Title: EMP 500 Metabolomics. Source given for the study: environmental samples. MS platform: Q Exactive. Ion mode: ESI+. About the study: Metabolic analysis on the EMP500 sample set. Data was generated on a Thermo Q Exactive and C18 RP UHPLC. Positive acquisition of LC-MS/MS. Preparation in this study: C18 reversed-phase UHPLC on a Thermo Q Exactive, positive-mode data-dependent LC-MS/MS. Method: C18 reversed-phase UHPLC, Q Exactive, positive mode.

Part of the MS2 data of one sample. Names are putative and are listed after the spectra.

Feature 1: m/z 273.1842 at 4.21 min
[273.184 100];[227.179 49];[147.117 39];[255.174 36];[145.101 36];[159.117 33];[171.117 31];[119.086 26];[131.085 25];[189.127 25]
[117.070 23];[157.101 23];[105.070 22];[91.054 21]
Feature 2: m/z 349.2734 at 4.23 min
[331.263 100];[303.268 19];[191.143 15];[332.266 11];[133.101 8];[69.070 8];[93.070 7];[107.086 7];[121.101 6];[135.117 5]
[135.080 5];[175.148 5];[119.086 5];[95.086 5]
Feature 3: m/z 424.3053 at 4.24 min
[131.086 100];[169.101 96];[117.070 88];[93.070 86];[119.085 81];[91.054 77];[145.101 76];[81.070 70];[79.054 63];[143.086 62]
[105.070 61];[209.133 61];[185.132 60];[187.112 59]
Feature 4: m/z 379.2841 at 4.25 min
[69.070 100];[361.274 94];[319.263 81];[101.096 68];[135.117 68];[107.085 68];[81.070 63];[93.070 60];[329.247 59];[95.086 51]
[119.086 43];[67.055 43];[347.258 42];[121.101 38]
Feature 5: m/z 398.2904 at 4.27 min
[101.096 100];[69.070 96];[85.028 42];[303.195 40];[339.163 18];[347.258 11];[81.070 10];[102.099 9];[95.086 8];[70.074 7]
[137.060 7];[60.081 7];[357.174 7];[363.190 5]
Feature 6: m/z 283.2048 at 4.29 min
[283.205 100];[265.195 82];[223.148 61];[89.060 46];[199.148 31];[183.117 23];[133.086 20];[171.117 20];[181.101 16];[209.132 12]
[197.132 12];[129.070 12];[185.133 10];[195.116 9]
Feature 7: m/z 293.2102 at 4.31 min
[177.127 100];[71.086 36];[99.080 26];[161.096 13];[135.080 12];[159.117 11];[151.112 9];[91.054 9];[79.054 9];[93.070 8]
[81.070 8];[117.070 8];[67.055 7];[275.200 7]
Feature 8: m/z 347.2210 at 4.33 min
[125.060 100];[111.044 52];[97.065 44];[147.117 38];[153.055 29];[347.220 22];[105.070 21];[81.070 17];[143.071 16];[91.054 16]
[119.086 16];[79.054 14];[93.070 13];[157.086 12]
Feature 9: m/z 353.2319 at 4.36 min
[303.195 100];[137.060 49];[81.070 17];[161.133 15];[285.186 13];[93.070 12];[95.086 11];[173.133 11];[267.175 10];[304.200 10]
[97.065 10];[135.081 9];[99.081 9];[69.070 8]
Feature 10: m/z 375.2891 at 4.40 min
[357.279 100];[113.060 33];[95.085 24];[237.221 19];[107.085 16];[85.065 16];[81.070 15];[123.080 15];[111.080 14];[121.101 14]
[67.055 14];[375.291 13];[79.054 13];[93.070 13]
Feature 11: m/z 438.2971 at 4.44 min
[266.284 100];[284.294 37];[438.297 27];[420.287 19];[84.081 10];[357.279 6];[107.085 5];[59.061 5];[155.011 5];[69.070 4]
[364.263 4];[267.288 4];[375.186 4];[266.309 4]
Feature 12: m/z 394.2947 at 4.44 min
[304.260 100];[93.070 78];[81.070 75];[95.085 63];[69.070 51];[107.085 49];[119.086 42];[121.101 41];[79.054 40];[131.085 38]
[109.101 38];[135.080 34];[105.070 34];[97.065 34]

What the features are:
1 (273.1842): Ion formula C18H25O2+; adduct and structure open. (p = 1.00).
Peak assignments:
  91.054 C7H7+
  105.070 C8H9+
  117.070 C9H9+
  119.086 C9H11+
  131.085 C10H11+
  145.101 C11H13+
  147.117 C11H15+
  157.101 C12H13+
  159.117 C12H15+
  171.117 C13H15+
  189.127 C13H17O+ (C5H8O lost)
  227.179 C17H23+ (CH2O2 lost)
  255.174 C18H23O+ (H2O lost)
  273.184 C18H25O2+ precursor
2 (349.2734): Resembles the [M+H-H2O]+ spectrum of Prostaglandin A1 (CCCCCC(O)C=CC1C=CC(=O)C1CCCCCCC(=O)O, m/z 319.2268); the precursor differs by +C2H6. That gives C22H37O3+. The scaffold is a hypothesis.
Peak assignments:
  69.070 C5H9+
  93.070 C7H9+
  95.086 C7H11+
  107.086 C8H11+
  119.086 C9H11+
  121.101 C9H13+
  133.101 C10H13+
  135.080 C9H11O+
  135.117 C10H15+
  175.148 C13H19+
  191.143 C13H19O+
  303.268 C21H35O+ (CH2O2 lost)
  331.263 C22H35O2+ (H2O lost)
3 (424.3053): Likely formula C24H38O5 ([M+NH4]+, ion C24H42NO5+).
Peak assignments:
  79.054 C6H7+
  81.070 C6H9+
  91.054 C7H7+
  93.070 C7H9+
  105.070 C8H9+
  117.070 C9H9+
  119.085 C9H11+
  131.086 C10H11+
  143.086 C11H11+
  145.101 C11H13+
  169.101 C13H13+
  185.132 C14H17+
  187.112 C13H15O+
  209.133 C16H17+
4 (379.2841): Ion formula C23H39O4+; adduct and structure open.
Peak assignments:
  67.055 C5H7+
  69.070 C5H9+
  81.070 C6H9+
  93.070 C7H9+
  95.086 C7H11+
  101.096 C6H13O+
  107.085 C8H11+
  119.086 C9H11+
  121.101 C9H13+
  135.117 C10H15+
  319.263 C21H35O2+ (C2H4O2 lost)
  329.247 C22H33O2+ (CH6O2 lost)
  347.258 C22H35O3+ (CH4O lost)
  361.274 C23H37O3+ (H2O lost)
5 (398.2904): [M+H]+ of CAR 15:2;O, C22H39NO5 (rule-based lipid annotation).
Peak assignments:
  60.081 C3H10N+
  69.070 C5H9+
  81.070 C6H9+
  85.028 C4H5O2+
  95.086 C7H11+
  101.096 C6H13O+
  137.060 C8H9O2+
  303.195 C19H27O3+ (C3H13NO2 lost)
6 (283.2048): Ion formula C20H27O+; adduct and structure open. (p = 1.00).
Peak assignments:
  129.070 C10H9+
  171.117 C13H15+
  181.101 C14H13+
  183.117 C14H15+
  185.133 C14H17+ (C6H10O lost)
  195.116 C15H15+ (C5H12O lost)
  197.132 C15H17+ (C5H10O lost)
  199.148 C15H19+ (C5H8O lost)
  209.132 C16H17+ (C4H10O lost)
  223.148 C17H19+ (C3H8O lost)
  265.195 C20H25+ (H2O lost)
  283.205 C20H27O+ precursor
7 (293.2102): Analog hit: FA 18:3;O | [M+H]+ | delta -2.0157 | -H2. Ion C18H29O3+, neutral C18H28O3. Most simply two fewer hydrogens (one more ring or double bond), position undetermined. The scaffold is a hypothesis.
Peak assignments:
  67.055 C5H7+
  71.086 C5H11+
  79.054 C6H7+
  81.070 C6H9+
  91.054 C7H7+
  93.070 C7H9+
  99.080 C6H11O+
  117.070 C9H9+
  135.080 C9H11O+
  151.112 C10H15O+
  159.117 C12H15+
  161.096 C11H13O+
  177.127 C12H17O+
  275.200 C18H27O2+ (H2O lost)
8 (347.2210): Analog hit: Testosterone propionate | CCC(=O)OC1CCC2C3CCC4=CC(=O)CCC4(C)C3CCC12C | [M+H]+ | delta +1.9793 | +O -CH2. That gives C21H30O4 ([M+H]+). The formula is firmer than the structure.
Peak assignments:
  79.054 C6H7+
  81.070 C6H9+
  91.054 C7H7+
  93.070 C7H9+
  97.065 C6H9O+
  105.070 C8H9+
  111.044 C6H7O2+
  119.086 C9H11+
  125.060 C7H9O2+
  147.117 C11H15+
  347.220 C21H31O4+ precursor
9 (353.2319): Likely formula C20H32O5 ([M+H]+, ion C20H33O5+).
Peak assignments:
  69.070 C5H9+
  81.070 C6H9+
  93.070 C7H9+
  95.086 C7H11+
  97.065 C6H9O+
  99.081 C6H11O+
  135.081 C9H11O+
  137.060 C8H9O2+
  161.133 C12H17+
  173.133 C13H17+
  267.175 C19H23O+ (CH10O4 lost)
  285.186 C19H25O2+ (CH8O3 lost)
  303.195 C19H27O3+ (CH6O2 lost)
10 (375.2891): Ion formula C24H39O3+; adduct and structure open.
Peak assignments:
  67.055 C5H7+
  79.054 C6H7+
  81.070 C6H9+
  85.065 C5H9O+
  93.070 C7H9+
  95.085 C7H11+
  107.085 C8H11+
  111.080 C7H11O+
  113.060 C6H9O2+
  121.101 C9H13+
  123.080 C8H11O+
  237.221 C16H29O+
  357.279 C24H37O2+ (H2O lost)
  375.291 C24H39O3+ precursor
11 (438.2971): [M+H]+ of C21H44NO6P. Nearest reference: LPE O-16:1; the fit is partial. The chain is known only by its carbons and double bonds. Class: ether lysophosphatidylethanolamine.
Peak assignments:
  84.081 C5H10N+
  155.011 C3H8O5P+
  266.284 C18H36N+
  284.294 C18H38NO+
  364.263 C18H39NO4P+ (C3H6O2 lost)
  420.287 C21H43NO5P+ (H2O lost)
  438.297 C21H45NO6P+ precursor
12 (394.2947): Likely formula C23H36O4 ([M+NH4]+, ion C23H40NO4+). (p = 0.84).
Peak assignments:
  69.070 C5H9+
  79.054 C6H7+
  81.070 C6H9+
  93.070 C7H9+
  95.085 C7H11+
  97.065 C6H9O+
  105.070 C8H9+
  107.085 C8H11+
  109.101 C8H13+
  119.086 C9H11+
  121.101 C9H13+
  131.085 C10H11+
  135.080 C9H11O+
